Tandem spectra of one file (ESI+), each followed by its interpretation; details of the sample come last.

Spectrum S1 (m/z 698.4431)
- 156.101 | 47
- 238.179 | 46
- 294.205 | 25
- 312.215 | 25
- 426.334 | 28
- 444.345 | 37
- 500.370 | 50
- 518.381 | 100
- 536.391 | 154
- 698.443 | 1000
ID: Tentative composition C37H64NO11+. It comes off at 8.0 min.
Peaks: 156.101: C8H14NO2+; 238.179: C14H24NO2+; 294.205: C17H28NO3+; 312.215: C17H30NO4+; 426.334: C28H44NO2+; 444.345: C28H46NO3+; 500.370: C31H50NO4+; 518.381: C31H52NO5+; 536.391: C31H54NO6+; 698.443: precursor

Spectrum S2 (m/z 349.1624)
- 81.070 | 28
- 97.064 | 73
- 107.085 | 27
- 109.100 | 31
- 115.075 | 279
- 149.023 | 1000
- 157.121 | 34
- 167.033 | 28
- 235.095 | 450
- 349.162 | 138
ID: Composition C19H25O6+; not identified further. It comes off at 8.0 min.
Peaks: 97.064: C6H9O+; 115.075: C6H11O2+; 149.023: C8H5O3+; 235.095: C13H15O4+; 349.162: precursor

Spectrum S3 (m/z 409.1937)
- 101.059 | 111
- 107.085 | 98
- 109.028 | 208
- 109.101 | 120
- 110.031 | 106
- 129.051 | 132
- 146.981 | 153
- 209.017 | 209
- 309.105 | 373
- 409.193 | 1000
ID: Likely formula C16H35O8P ([M+Na]+, ion C16H35NaO8P+). Likely class: Organic phosphoric acids and derivatives. It comes off at 8.0 min.
Peaks: 101.059: C5H9O2+; 107.085: C8H11+; 109.028: C6H5O2+; 109.101: C8H13+; 129.051: C4H10NaO3+; 146.981: C2H5NaO4P+; 209.017: C4H11NaO6P+; 309.105: C10H23NaO7P+; 409.193: precursor
Ranked candidates for C16H35O8P [M+Na]+: CCCCOCCOP(=O)(OCCOCCO)OCCOCCCC (in silico): 18%; other: 82%

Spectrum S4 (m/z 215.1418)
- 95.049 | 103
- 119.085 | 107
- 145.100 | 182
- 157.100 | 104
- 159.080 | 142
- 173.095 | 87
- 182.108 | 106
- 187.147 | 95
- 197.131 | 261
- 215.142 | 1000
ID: Composition C15H19O+; not identified further. Likely class: Prenol lipids. May be an in-source fragment. It comes off at 8.0 min.
Peaks: 95.049: C6H7O+; 119.085: C9H11+ (C6H8O lost); 145.100: C11H13+ (C4H6O lost); 157.100: C12H13+ (C3H6O lost); 159.080: C11H11O+ (C4H8 lost); 173.095: C12H13O+ (C3H6 lost); 182.108: C14H14+•; 187.147: C14H19+ (CO lost); 197.131: C15H17+ (H2O lost); 215.142: precursor

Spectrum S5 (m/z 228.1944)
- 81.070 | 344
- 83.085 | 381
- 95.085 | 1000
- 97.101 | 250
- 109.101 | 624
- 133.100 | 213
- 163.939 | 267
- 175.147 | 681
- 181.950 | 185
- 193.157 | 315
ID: Composition C13H26NO2+; not identified further. Likely class: Fatty Acyls. It comes off at 8.0 min.
Peaks: 81.070: C6H9+; 83.085: C6H11+; 95.085: C7H11+; 97.101: C7H13+; 109.101: C8H13+; 133.100: C10H13+ (C3H13NO2 lost); 175.147: C13H19+ (2 H2O + NH3 lost); 193.157: C13H21O+ (H2O + NH3 lost)

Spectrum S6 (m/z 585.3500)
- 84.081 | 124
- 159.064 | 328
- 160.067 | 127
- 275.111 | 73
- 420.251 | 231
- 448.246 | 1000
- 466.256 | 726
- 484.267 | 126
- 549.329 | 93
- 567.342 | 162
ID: Unassigned. It comes off at 8.0 min.

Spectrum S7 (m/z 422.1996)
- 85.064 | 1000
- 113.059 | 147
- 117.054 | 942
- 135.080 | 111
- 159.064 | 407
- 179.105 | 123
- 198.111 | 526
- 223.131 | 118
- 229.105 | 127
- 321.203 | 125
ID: Level 4: C18H32NO10+. It comes off at 8.0 min.
Peaks: 85.064: C5H9O+; 113.059: C6H9O2+; 117.054: C5H9O3+; 135.080: C9H11O+; 159.064: C7H11O4+; 179.105: C11H15O2+; 198.111: C10H16NO3+; 223.131: C13H19O3+; 229.105: C11H17O5+

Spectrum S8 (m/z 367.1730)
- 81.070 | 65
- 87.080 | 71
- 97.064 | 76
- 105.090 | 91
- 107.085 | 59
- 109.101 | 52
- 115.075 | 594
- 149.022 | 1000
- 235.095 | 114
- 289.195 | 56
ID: Likely formula C19H26O7 ([M+H]+, ion C19H27O7+). It comes off at 8.0 min.
Peaks: 81.070: C6H9+; 87.080: C5H11O+; 97.064: C6H9O+; 105.090: C5H13O2+; 107.085: C8H11+; 109.101: C8H13+; 115.075: C6H11O2+; 149.022: C8H5O3+; 235.095: C13H15O4+

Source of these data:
Source given for the study: environmental samples
Mass spectrometer: Q Exactive
Time: time point A
Material: sea spray aerosol
Bloom: 2
Setting: BEAST 2018 mesocosm experiment
Data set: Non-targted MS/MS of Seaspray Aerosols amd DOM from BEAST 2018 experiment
Keywords: DOM, Seaspray, Aerosol
